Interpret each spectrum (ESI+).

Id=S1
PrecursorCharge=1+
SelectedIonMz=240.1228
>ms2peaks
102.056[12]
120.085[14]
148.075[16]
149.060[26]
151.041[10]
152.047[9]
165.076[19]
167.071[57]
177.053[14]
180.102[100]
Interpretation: Ion formula C12H18NO4+; adduct and structure open. Eluted at 1.2 min.
Fragment ions: 102.056: C4H8NO2+; 149.060: C9H9O2+ (C3H9NO2 lost); 167.071: C9H11O3+ (C3H7NO lost); 180.102: C10H14NO2+ (C2H4O2 lost)

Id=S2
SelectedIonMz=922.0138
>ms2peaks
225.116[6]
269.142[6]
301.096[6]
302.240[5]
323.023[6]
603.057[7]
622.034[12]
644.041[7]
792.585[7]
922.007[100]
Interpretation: Not annotated. Eluted at 1.8 min.

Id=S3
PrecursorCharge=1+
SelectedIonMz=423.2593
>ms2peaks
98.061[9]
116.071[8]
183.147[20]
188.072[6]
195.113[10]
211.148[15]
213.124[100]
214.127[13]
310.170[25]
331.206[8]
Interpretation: Ion C21H35N4O5+, likely [M+H]+ of C21H34N4O5; structure open. Class: Polypeptides. Eluted at 2.2 min.
Chance of each structure for C21H34N4O5 [M+H]+: CC(C)CC(N)C(=O)N1CCCC1C(=O)N1CCCC1C(=O)N1CCCC1C(=O)O (in silico): 10%; CCC(C)C(N)C(=O)N1CCCC1C(=O)N1CCCC1C(=O)N1CCCC1C(=O)O (in silico): 9%; not listed: 81%
Fragment ions: 98.061: C5H8NO+; 116.071: C5H10NO2+; 188.072: C11H10NO2+; 195.113: C10H15N2O2+; 211.148: C16H19+; 213.124: C10H17N2O3+

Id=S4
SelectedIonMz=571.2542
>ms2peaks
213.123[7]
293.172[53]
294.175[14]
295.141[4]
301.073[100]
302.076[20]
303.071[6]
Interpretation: Not annotated. Eluted at 2.6 min.

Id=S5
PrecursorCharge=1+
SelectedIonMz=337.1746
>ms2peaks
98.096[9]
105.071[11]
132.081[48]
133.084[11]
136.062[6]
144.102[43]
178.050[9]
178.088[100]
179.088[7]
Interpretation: Ion C17H25N2O5+, likely [M+H]+ of C17H24N2O5; structure open. Class: Carboxylic acids and derivatives. Eluted at 2.8 min.
Chance of each structure for C17H24N2O5 [M+H]+: CC(C)CC(NC(=O)C(Cc1ccccc1)NCC(=O)O)C(=O)O: 49%; CC(C)CC(NC(=O)CNC(Cc1ccccc1)C(=O)O)C(=O)O (in silico): 5%; not listed: 46%
Fragment ions: 98.096: C6H12N+; 105.071: C8H9+; 132.081: C9H10N+; 144.102: C7H14NO2+; 178.050: C9H8NO3+; 178.088: C10H12NO2+

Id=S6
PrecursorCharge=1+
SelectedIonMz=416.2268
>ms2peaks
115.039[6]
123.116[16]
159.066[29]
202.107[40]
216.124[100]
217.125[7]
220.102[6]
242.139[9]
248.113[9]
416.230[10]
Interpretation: Ion C20H34NO8+, likely [M+H]+ of C20H33NO8; structure open. Eluted at 2.8 min.
Chance of each structure for C20H33NO8 [M+H]+: COC(=O)CCC(=O)OCCN1C(C)(C)CC(OC(=O)CCC(=O)O)CC1(C)C (in silico): 17%; not listed: 83%
Fragment ions: 115.039: C5H7O3+; 123.116: C9H15+; 159.066: C7H11O4+; 216.124: C10H18NO4+; 242.139: C12H20NO4+; 248.113: C10H18NO6+; 416.230: precursor

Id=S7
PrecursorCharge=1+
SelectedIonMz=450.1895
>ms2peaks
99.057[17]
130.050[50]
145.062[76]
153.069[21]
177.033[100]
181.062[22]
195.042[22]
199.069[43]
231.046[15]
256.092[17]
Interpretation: Ion C18H32N3O8S+, likely [M+H]+ of C18H31N3O8S; structure open. Class: Carboxylic acids and derivatives. Eluted at 2.9 min.
Fragment ions: 130.050: C5H8NO3+; 145.062: C5H9N2O3+; 153.069: C4H13N2O2S+; 231.046: C11H9N3OS+•

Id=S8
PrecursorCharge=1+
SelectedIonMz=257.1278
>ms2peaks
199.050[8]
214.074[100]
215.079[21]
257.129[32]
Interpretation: Ion formula C15H17N2O2+; adduct and structure open. Eluted at 3.0 min.
Fragment ions: 199.050: C11H7N2O2+ (C4H10 lost); 214.074: C12H10N2O2+•; 257.129: precursor

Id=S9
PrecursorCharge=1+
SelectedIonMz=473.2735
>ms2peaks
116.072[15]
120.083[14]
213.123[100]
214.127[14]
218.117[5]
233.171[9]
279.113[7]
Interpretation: Ion C25H37N4O5+, likely [M+H]+ of C25H36N4O5; structure open. Class: Polypeptides. Eluted at 3.0 min.
Chance of each structure for C25H36N4O5 [M+H]+: Ile-Phe-Pro-Pro, CCC(C)C(N)C(=O)NC(Cc1ccccc1)C(=O)N1CCCC1C(=O)N1CCCC1C(=O)O: 11%; CCC(C)C(NC(=O)C(N)Cc1ccccc1)C(=O)N1CCCC1C(=O)N1CCCC1C(=O)O (in silico): 11%; CC(C)CC(NC(=O)C(N)Cc1ccccc1)C(=O)N1CCCC1C(=O)N1CCCC1C(=O)O (in silico): 9%; not listed: 69%
Fragment ions: 213.123: C10H17N2O3+; 218.117: C13H16NO2+

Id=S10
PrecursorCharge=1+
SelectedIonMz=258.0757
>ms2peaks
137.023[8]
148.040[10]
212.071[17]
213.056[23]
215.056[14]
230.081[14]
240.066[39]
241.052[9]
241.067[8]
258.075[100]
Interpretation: Ion C14H12NO4+, likely [M+H]+ of C14H11NO4; structure open. Eluted at 3.2 min.
Chance of each structure for C14H11NO4 [M+H]+: Clitocybin A, O=C1c2cc(O)cc(O)c2CN1c1ccc(O)cc1: 14%; not listed: 86%
Fragment ions: 137.023: C7H5O3+; 148.040: C8H6NO2+; 212.071: C13H10NO2+ (CH2O2 lost); 213.056: C13H9O3+ (CH3NO lost); 230.081: C13H12NO3+ (CO lost); 240.066: C14H10NO3+ (H2O lost); 258.075: precursor

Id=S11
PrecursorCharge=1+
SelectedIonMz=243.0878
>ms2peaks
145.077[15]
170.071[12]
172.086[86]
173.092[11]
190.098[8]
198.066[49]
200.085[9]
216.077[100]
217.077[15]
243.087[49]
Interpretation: C12H10N4O2, seen as [M+H]+. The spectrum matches lumichrome, Cc1cc2nc3[nH]c(=O)[nH]c(=O)c3nc2cc1C (MSI level 2). Isomers are not excluded. Compound class: Pteridines and derivatives. Eluted at 3.3 min.
Fragment ions: 145.077: C9H9N2+ (C3H2N2O2 lost); 170.071: C10H8N3+ (C2H3NO2 lost); 198.066: C11H8N3O+ (CH3NO lost); 216.077: C11H10N3O2+ (HCN lost); 243.087: precursor

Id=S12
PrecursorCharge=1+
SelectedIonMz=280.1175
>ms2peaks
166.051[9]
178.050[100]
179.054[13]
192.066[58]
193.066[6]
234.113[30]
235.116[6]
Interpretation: Ion C14H18NO5+, likely [M+H]+ of C14H17NO5; structure open. Class: Carboxylic acids and derivatives. Eluted at 3.6 min.
Chance of each structure for C14H17NO5 [M+H]+: CC(C)CC(C(=O)O)N1Cc2c(O)cc(O)cc2C1=O (in silico): 22%; not listed: 78%
Fragment ions: 166.051: C8H8NO3+; 178.050: C9H8NO3+; 192.066: C10H10NO3+ (C4H8O2 lost); 234.113: C13H16NO3+ (CH2O2 lost)

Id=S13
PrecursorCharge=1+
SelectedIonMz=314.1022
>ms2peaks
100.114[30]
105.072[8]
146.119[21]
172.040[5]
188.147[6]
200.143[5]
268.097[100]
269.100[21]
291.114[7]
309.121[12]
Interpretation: Ion C17H16NO5+, likely [M+H]+ of C17H15NO5; structure open. Class: Carboxylic acids and derivatives. Eluted at 3.6 min.
Chance of each structure for C17H15NO5 [M+H]+: O=C(O)C(Cc1ccccc1)N1Cc2c(O)cc(O)cc2C1=O (in silico): 19%; not listed: 81%
Fragment ions: 172.040: C10H6NO2+; 268.097: C16H14NO3+ (CH2O2 lost)

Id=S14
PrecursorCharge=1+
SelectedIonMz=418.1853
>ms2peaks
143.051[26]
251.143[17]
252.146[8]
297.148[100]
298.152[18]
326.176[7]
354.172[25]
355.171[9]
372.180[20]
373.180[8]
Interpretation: Ion C22H28NO7+, likely [M+H]+ of C22H27NO7; structure open. Eluted at 3.9 min.
Fragment ions: 251.143: C18H19O+; 297.148: C19H21O3+; 326.176: C20H24NO3+ (C2H4O4 lost); 354.172: C21H24NO4+ (CH2O2 + H2O lost); 372.180: C21H26NO5+ (CH2O2 lost)

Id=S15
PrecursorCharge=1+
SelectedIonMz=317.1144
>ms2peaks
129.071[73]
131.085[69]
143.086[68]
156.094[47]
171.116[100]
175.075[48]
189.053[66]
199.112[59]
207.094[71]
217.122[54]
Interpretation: [M+H]+ of C15H21ClO5. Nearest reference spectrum Heptelidic acid chlorohydrin, C12C(=O)OCC(C(=O)O)=CC1C(C(C)C)CCC2(O)CCl; the fit is partial, so an isomer is as likely. Compound class: Lipids and lipid-like molecules > Prenol lipids. Eluted at 4.3 min.
Fragment ions: 129.071: C10H9+; 131.085: C10H11+; 143.086: C11H11+; 156.094: C12H12+•; 171.116: C13H15+; 199.112: C14H15O+; 207.094: C13H16Cl+; 217.122: C14H17O2+ (CH5ClO3 lost)

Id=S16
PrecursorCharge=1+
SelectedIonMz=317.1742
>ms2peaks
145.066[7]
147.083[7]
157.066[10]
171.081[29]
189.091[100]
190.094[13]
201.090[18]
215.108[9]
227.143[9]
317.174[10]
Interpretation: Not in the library, but it fragments like 1,4a-dimethyl-9-oxo-7-propan-2-yl-3,4,10,10a-tetrahydro-2H-phenanthrene-1-carboxylic acid (CC(C)c1ccc2c(c1)C(=O)CC1C(C)(C(=O)O)CCCC21C) offset by +1.9793 = +O -CH2. Formula C19H24O4, [M+H]+. The link is tentative. Eluted at 4.4 min.
Fragment ions: 157.066: C11H9O+; 171.081: C12H11O+; 189.091: C12H13O2+; 215.108: C14H15O2+; 227.143: C16H19O+ (C3H6O3 lost); 317.174: precursor

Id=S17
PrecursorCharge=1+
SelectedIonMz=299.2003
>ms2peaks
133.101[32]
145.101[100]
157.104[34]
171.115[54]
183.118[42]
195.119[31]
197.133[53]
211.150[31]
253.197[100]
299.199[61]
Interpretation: Ion formula C20H27O2+; adduct and structure open. Class: Prenol lipids. Eluted at 4.5 min.
Fragment ions: 133.101: C10H13+; 145.101: C11H13+; 183.118: C14H15+; 197.133: C15H17+; 253.197: C19H25+ (CH2O2 lost); 299.199: precursor

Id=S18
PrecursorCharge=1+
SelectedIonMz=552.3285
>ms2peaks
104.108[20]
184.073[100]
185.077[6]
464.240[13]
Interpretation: Ion C26H51NO9P+, likely [M+H]+ of C26H50NO9P; structure open. Class: Glycerophospholipids. Eluted at 5.0 min.
Fragment ions: 104.108: C5H14NO+; 184.073: C5H15NO4P+; 464.240: C21H39NO8P+ (C5H12O lost)

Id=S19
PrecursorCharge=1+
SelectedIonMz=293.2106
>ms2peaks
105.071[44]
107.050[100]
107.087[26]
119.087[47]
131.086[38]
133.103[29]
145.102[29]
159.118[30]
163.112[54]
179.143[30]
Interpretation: Ion formula C18H29O3+; adduct and structure open. Eluted at 5.1 min.
Fragment ions: 105.071: C8H9+; 107.050: C7H7O+; 119.087: C9H11+; 131.086: C10H11+; 159.118: C12H15+; 163.112: C11H15O+; 179.143: C12H19O+

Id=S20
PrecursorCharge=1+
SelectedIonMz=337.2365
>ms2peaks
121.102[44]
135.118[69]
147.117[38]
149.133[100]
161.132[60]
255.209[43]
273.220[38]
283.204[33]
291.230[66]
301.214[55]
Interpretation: Ion C20H33O4+, likely [M+H]+ of C20H32O4; structure open. Eluted at 5.5 min.
Chance of each structure for C20H32O4 [M+H]+: Dihydroagathic acid, C=C1CCC2C(C)(C(=O)O)CCCC2(C)C1CCC(C)CC(=O)O: 23%; not listed: 77%
Fragment ions: 121.102: C9H13+; 147.117: C11H15+; 149.133: C11H17+; 161.132: C12H17+

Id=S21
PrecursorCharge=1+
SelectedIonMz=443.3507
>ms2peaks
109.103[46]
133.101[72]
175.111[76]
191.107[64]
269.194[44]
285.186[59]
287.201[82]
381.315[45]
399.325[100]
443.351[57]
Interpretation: Ion formula C29H47O3+; adduct and structure open. Class: Steroids and steroid derivatives. Eluted at 5.7 min.
Fragment ions: 133.101: C10H13+; 175.111: C12H15O+; 191.107: C12H15O2+; 285.186: C19H25O2+; 287.201: C19H27O2+; 381.315: C27H41O+ (C2H6O2 lost); 399.325: C27H43O2+ (C2H4O lost); 443.351: precursor

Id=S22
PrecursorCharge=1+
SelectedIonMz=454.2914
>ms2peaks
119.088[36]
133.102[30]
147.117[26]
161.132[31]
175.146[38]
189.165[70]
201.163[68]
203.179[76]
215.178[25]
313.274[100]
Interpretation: [M+H]+ of LPE 16:0, C21H44NO7P (rule-based lipid annotation). Eluted at 6.0 min.
Fragment ions: 147.117: C11H15+; 161.132: C12H17+; 189.165: C14H21+; 203.179: C15H23+; 313.274: C19H37O3+

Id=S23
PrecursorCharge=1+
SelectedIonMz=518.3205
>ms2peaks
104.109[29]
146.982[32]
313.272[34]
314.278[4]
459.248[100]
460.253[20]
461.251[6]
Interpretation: Lipid LPC 16:0 (C24H50NO7P, [M+Na]+); chains and positions are not fixed. Eluted at 6.0 min.
Fragment ions: 146.982: C2H5NaO4P+; 459.248: C21H41NaO7P+ (C3H9N lost)

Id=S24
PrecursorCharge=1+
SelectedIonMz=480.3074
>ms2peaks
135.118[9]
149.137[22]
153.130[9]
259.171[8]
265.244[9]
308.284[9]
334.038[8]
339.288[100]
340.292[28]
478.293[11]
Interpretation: Level 3: LPE 18:1 | C23H46NO7P | [M+H]+. The chain is known only by its carbons and double bonds. Eluted at 6.0 min.
Fragment ions: 135.118: C10H15+; 259.171: C17H23O2+; 339.288: C21H39O3+

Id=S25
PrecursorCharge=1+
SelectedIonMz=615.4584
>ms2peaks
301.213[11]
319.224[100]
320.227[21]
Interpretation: Ion formula C36H64NaO6+; adduct and structure open. Class: Fatty Acyls. Eluted at 6.1 min.
Fragment ions: 319.224: C18H32NaO3+

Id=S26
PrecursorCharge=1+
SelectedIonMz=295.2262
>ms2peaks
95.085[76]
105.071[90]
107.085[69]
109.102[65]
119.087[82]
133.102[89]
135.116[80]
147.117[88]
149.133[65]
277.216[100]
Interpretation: Best ion formula, uncertain: C18H31O3+. Eluted at 6.1 min.
Fragment ions: 95.085: C7H11+; 105.071: C8H9+; 107.085: C8H11+; 109.102: C8H13+; 133.102: C10H13+; 147.117: C11H15+; 149.133: C11H17+; 277.216: C18H29O2+ (H2O lost)

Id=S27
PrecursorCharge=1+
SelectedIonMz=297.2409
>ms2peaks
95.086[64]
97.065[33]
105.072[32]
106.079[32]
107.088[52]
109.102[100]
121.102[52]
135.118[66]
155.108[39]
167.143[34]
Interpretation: Ion formula C18H33O3+; adduct and structure open. Eluted at 6.4 min.
Fragment ions: 95.086: C7H11+; 97.065: C6H9O+; 106.079: C8H10+•; 109.102: C8H13+; 121.102: C9H13+; 135.118: C10H15+; 155.108: C9H15O2+; 167.143: C11H19O+

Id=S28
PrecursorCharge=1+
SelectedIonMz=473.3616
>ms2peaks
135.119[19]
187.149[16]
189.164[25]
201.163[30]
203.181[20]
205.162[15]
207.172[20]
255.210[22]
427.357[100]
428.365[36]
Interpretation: Ion formula C30H49O4+; adduct and structure open. Class: Prenol lipids. Eluted at 6.6 min.
Chance of each structure for C30H48O4 [M+H]+: Maslinic acid, CC1(C)CCC2(C(=O)O)CCC3(C)C(=CCC4C5(C)CC(O)C(O)C(C)(C)C5CCC43C)C2C1: 9%; Hederagenin, CC1(C)CCC2(C(=O)O)CCC3(C)C(=CCC4C5(C)CCC(O)C(C)(CO)C5CCC43C)C2C1: 7%; Corosolic acid, CC1CCC2(C(=O)O)CCC3(C)C(=CCC4C5(C)CC(O)C(O)C(C)(C)C5CCC43C)C2C1C: 5%; Pomolic acid, CC1CCC2(C(=O)O)CCC3(C)C(=CCC4C5(C)CCC(O)C(C)(C)C5CCC43C)C2C1(C)O: 4%; not listed: 75%
Fragment ions: 187.149: C14H19+; 189.164: C14H21+; 201.163: C15H21+; 427.357: C29H47O2+ (CH2O2 lost); 428.365: C29H48O2+•

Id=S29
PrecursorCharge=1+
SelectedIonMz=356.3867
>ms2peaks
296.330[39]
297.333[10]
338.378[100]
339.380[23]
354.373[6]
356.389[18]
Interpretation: Ion C23H50NO+, likely [M+H]+ of C23H49NO; structure open. Eluted at 7.1 min.
Fragment ions: 296.330: C20H42N+ (C3H8O lost); 338.378: C23H48N+ (H2O lost); 356.389: precursor

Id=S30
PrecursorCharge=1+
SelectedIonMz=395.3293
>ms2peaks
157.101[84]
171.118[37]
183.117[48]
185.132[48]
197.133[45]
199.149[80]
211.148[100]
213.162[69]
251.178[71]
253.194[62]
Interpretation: Ion formula C28H43O+; adduct and structure open. Class: Steroids and steroid derivatives. Eluted at 7.2 min.
Chance of each structure: Cerevisterol, CC(C)C(C)C=CC(C)C1CCC2C3=CC(O)C4(O)CC(O)CCC4(C)C3CCC21C as [M+H-2H2O]+: 16%; ergosta-5,7,22,24(28)-tetraen-3beta-ol, C=C(C=CC(C)C1CCC2C3=CC=C4CC(O)CCC4(C)C3CCC21C)C(C)C as [M+H]+: 14%; 2beta,3beta,12alpha-trihydroxyergosta-7,22-diene, CC(C)C(C)C=CC(C)C1CCC2C3=CCC4CC(O)C(O)CC4(C)C3CC(O)C21C as [M+H-2H2O]+: 6%; not listed: 64%
Fragment ions: 157.101: C12H13+; 183.117: C14H15+; 185.132: C14H17+; 197.133: C15H17+; 199.149: C15H19+; 211.148: C16H19+; 253.194: C19H25+

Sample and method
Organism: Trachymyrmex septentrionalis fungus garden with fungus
Acquired on: maXis
Sample: extract: dichloromethane-methanol 2:1; method: C18 reverse phase, ESI positive, maXis Q-TOF; strain: JKS1884; material: fungus garden
Dataset: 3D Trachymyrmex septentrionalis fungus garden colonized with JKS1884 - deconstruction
